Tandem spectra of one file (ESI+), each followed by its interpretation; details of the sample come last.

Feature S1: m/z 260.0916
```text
69.0698 / 24 (C5H9+)
75.0260 / 4
84.0443 / 29 (C4H6NO+)
113.0335 / 4
113.0595 / 35 (C6H9O2+)
130.0497 / 100 (C5H8NO3+)
130.1590 / 6
131.0699 / 53
137.0601 / 5 (C8H9O2+)
146.9739 / 8
160.0874 / 17 (C11H12O+•)
200.9466 / 6
206.8204 / 4
214.0869 / 5 (C13H12NO2+)
216.0766 / 18 (C13H12O3+•)
233.1033 / 5
242.0799 / 4 (C14H12NO3+)
245.0676 / 80 (C13H11NO4+•)
246.9638 / 4
260.0920 / 76 (C14H14NO4+ precursor)
```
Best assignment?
Composition C14H14NO4+; not identified further. Class: Carboxylic acids and derivatives. Elutes at 108 s.

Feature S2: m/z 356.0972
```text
85.0282 / 8 (C4H5O2+)
118.0777 / 10 (C9H10+•)
137.0456 / 37
141.0183 / 9 (C6H5O4+)
161.0959 / 67 (C11H13O+)
176.1195 / 24 (C12H16O+•)
177.0907 / 29 (C11H13O2+)
181.0494 / 18 (C9H9O4+)
190.0498 / 10 (C10H8NO3+)
220.0601 / 28 (C11H10NO4+)
224.0917 / 10 (C11H14NO4+)
225.0946 / 12
228.0656 / 8 (C13H10NO3+)
230.0449 / 14 (C12H8NO4+)
234.0393 / 14 (C11H8NO5+)
248.0551 / 100 (C12H10NO5+)
249.1844 / 51
256.0611 / 11 (C14H10NO4+)
274.0707 / 24 (C14H12NO5+)
284.0550 / 20 (C15H10NO5+)
292.0815 / 9 (C14H14NO6+)
302.0656 / 30 (C15H12NO6+)
310.0921 / 21 (C14H16NO7+)
320.0755 / 75 (C15H14NO7+)
321.0798 / 7
338.0859 / 68 (C15H16NO8+)
339.0952 / 13 (C15H17NO8+•)
356.0954 / 67 (C15H18NO9+ precursor)
```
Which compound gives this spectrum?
Likely formula C15H17NO9 ([M+H]+, ion C15H18NO9+). Elutes at 108 s.

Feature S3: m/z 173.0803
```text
59.0492 / 12 (C3H7O+)
67.0542 / 42 (C5H7+)
69.0699 / 83 (C5H9+)
71.0490 / 28 (C4H7O+)
81.0696 / 18 (C6H9+)
83.0490 / 11 (C5H7O+)
83.9297 / 9
84.0443 / 10
85.0283 / 38 (C4H5O2+)
86.0598 / 19
95.0491 / 10 (C6H7O+)
95.0854 / 26 (C7H11+)
97.0281 / 18 (C5H5O2+)
98.9752 / 21
109.1009 / 44
111.0439 / 20 (C6H7O2+)
113.0232 / 28 (C5H5O3+)
113.0596 / 99 (C6H9O2+)
113.9402 / 23
113.9635 / 20
118.0097 / 10
127.0386 / 32 (C6H7O3+)
128.0704 / 68
131.0702 / 100 (C6H11O3+)
132.0034 / 51
155.0702 / 22 (C8H11O3+)
156.0652 / 33
173.0793 / 90 (C8H13O4+ precursor)
```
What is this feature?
Composition C8H13O4+; not identified further. Possibly formed in the source. Elutes at 108 s.

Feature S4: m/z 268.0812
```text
98.9838 / 2
162.0546 / 15 (C9H8NO2+)
176.0703 / 10 (C10H10NO2+)
177.0544 / 2
177.0905 / 1
195.1017 / 3
204.0652 / 19 (C11H10NO3+)
204.1018 / 1
205.0689 / 2
208.0600 / 100 (C10H10NO4+)
209.0634 / 6
221.0637 / 2
222.0758 / 49 (C11H12NO4+)
223.0791 / 3
250.0705 / 27 (C12H12NO5+)
251.0748 / 2
268.0813 / 6 (C12H14NO6+ precursor)
```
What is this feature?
Likely formula C12H13NO6 ([M+H]+, ion C12H14NO6+). Elutes at 109 s.
Possible structures for C12H13NO6 [M+H]+ (probability): 0.18 O=C(O)CCc1cc(O)c2n(c1=O)C(C(=O)O)CC2 | 0.03 O=C(O)CC1NC(C(=O)O)Cc2cc(O)c(O)cc21 (in silico) | 0.79 none of these

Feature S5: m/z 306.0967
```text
99.0438 / 3
138.0549 / 3
160.0390 / 4 (C9H6NO2+)
162.0551 / 8 (C9H8NO2+)
164.0342 / 10 (C8H6NO3+)
178.0497 / 25 (C9H8NO3+)
188.0341 / 3
200.0702 / 5 (C12H10NO2+)
202.0861 / 2
206.0446 / 16 (C10H8NO4+)
208.0604 / 3
214.0862 / 4 (C13H12NO2+)
228.0651 / 12 (C13H10NO3+)
229.0729 / 4
230.0811 / 3
232.0969 / 13 (C13H14NO3+)
242.0807 / 6 (C14H12NO3+)
244.0964 / 3
245.0676 / 49 (C13H11NO4+•)
246.0755 / 28 (C13H12NO4+)
260.0914 / 98 (C14H14NO4+)
261.0948 / 8
274.0703 / 9 (C14H12NO5+)
275.0784 / 21 (C14H13NO5+•)
278.1016 / 15 (C14H16NO5+)
288.0847 / 7 (C15H14NO5+)
291.0733 / 17 (C14H13NO6+•)
306.0967 / 100 (C15H16NO6+ precursor)
```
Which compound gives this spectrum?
Composition C15H16NO6+; not identified further. Elutes at 110 s.

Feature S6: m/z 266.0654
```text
98.9839 / 1
147.0437 / 1
174.0547 / 21 (C10H8NO2+)
177.0908 / 2
178.0491 / 1
188.0698 / 2
202.0496 / 1
208.0604 / 2
220.0600 / 70 (C11H10NO4+)
220.0961 / 7
221.0638 / 5
234.0753 / 2
238.0705 / 20 (C11H12NO5+)
248.0547 / 32 (C12H10NO5+)
248.0921 / 2
249.0582 / 3
266.0653 / 100 (C12H12NO6+ precursor)
```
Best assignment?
Likely formula C12H11NO6 ([M+H]+, ion C12H12NO6+). Elutes at 111 s.

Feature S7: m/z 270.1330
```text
70.0650 / 3
72.0807 / 100 (C4H10N+)
90.0910 / 11 (C4H12NO+)
123.0438 / 3
137.0593 / 33 (C8H9O2+)
162.0548 / 4
163.0585 / 3
176.0705 / 9 (C10H10NO2+)
177.0735 / 3
181.0492 / 74 (C9H9O4+)
188.0702 / 23 (C11H10NO2+)
205.0681 / 4
206.0810 / 3
206.9810 / 3
208.0605 / 8 (C10H10NO4+)
209.0635 / 23
210.0660 / 4
211.1078 / 3
222.0753 / 16 (C11H12NO4+)
223.0789 / 33
224.0561 / 3
224.0905 / 15 (C11H14NO4+)
225.0757 / 49 (C11H13O5+)
225.0964 / 4
226.0784 / 3
234.0755 / 13
251.0744 / 14
270.1347 / 4 (C13H20NO5+ precursor)
```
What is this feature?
Likely formula C13H19NO5 ([M+H]+, ion C13H20NO5+). Class: Benzene and substituted derivatives. Elutes at 111 s.
Possible structures for C13H19NO5 [M+H]+ (probability): 0.11 2-(dimethylamino)ethyl 4-hydroxy-3,5-dimethoxybenzoate, COc1cc(C(=O)OCCN(C)C)cc(OC)c1O | 0.04 COc1cc(C(=O)OC(C)N(C)C)cc(OC)c1O (in silico) | 0.85 none of these

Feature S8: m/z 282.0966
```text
137.0457 / 6
147.0916 / 4
150.0264 / 2
151.0278 / 2
162.0538 / 1
173.0597 / 4 (C11H9O2+)
175.0757 / 1
176.0703 / 10 (C10H10NO2+)
204.0647 / 2
208.0603 / 10 (C10H10NO4+)
218.0808 / 100 (C12H12NO3+)
219.0653 / 1
219.0838 / 7
222.0756 / 32 (C11H12NO4+)
222.0959 / 1
236.0704 / 5
236.0921 / 18 (C12H14NO4+)
251.1985 / 1
264.0867 / 4
282.0988 / 11 (C13H16NO6+ precursor)
```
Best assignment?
Likely formula C13H15NO6 ([M+H]+, ion C13H16NO6+). Class: Carboxylic acids and derivatives. Elutes at 112 s.

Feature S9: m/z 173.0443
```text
56.0496 / 21
59.0493 / 12 (C3H7O+)
67.0543 / 48 (C5H7+)
69.0698 / 75
71.0490 / 29 (C4H7O+)
81.0697 / 9
83.0488 / 18 (C5H7O+)
85.0282 / 35 (C4H5O2+)
95.0491 / 12 (C6H7O+)
95.0855 / 27
98.9752 / 19
100.0390 / 11
109.0283 / 10 (C6H5O2+)
109.1012 / 53
111.0439 / 23 (C6H7O2+)
113.0231 / 38 (C5H5O3+)
113.0595 / 100
113.9404 / 25
113.9636 / 20
114.0631 / 11
126.9720 / 10
127.0389 / 33 (C6H7O3+)
128.0341 / 10
128.0707 / 23
130.9661 / 11
131.0702 / 90
132.0034 / 74
155.0705 / 20
```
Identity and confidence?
Composition C7H9O5+; not identified further. Elutes at 112 s.

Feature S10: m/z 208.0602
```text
59.0493 / 4
73.0284 / 2
73.0647 / 4
75.0437 / 1
83.0127 / 2
84.9594 / 1
85.0282 / 3
87.0438 / 1
99.0075 / 4 (C4H3O3+)
99.0436 / 1
101.0231 / 2
101.0597 / 2
113.0229 / 1
115.0384 / 1
127.0387 / 2
145.0490 / 1
149.0594 / 2
162.0546 / 100 (C9H8NO2+)
163.0585 / 6
177.0545 / 3
178.0497 / 1
179.0531 / 5
189.0737 / 5
191.0701 / 1
208.0602 / 83 (C10H10NO4+ precursor)
```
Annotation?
Composition C10H10NO4+; not identified further. Elutes at 115 s.

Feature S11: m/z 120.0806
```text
56.9649 / 7
59.0491 / 25
61.0074 / 5
61.0283 / 4
70.0127 / 5
75.0258 / 25
77.0228 / 5
79.0542 / 5 (C6H7+)
84.9595 / 56
86.9248 / 4
88.0041 / 10
89.0595 / 5
91.0541 / 100 (C7H7+)
92.0573 / 10
93.0699 / 39 (C7H9+)
102.0129 / 10
102.0366 / 6
103.0541 / 18 (C8H7+)
105.0696 / 4
115.9640 / 21
120.0807 / 70 (C8H10N+ precursor)
```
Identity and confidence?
Composition C8H10N+; not identified further. Possibly formed in the source. Elutes at 115 s.

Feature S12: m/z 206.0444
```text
73.0282 / 1
73.0645 / 1
83.0125 / 1
87.0438 / 1
101.0230 / 1
111.0074 / 1
115.0388 / 1
128.0422 / 1
149.0234 / 2
160.0393 / 2 (C9H6NO2+)
160.0601 / 1
178.0496 / 50 (C9H8NO3+)
179.0532 / 3
188.0345 / 7 (C10H6NO3+)
188.0703 / 31
189.0737 / 2
192.0650 / 1
206.0445 / 100 (C10H8NO4+ precursor)
```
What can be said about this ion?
Likely formula C10H7NO4 ([M+H]+, ion C10H8NO4+). Elutes at 115 s.

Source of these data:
The study covers: Bacteria, Fungi
Instrument: Q Exactive Plus
Preparation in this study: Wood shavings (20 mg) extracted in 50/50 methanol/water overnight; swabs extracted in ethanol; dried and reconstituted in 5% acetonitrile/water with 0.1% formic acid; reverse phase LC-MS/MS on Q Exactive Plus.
This injection: method: reverse phase LC-MS/MS, Q Exactive Plus; material: wood shavings extract; extract: 50% methanol soak
Project: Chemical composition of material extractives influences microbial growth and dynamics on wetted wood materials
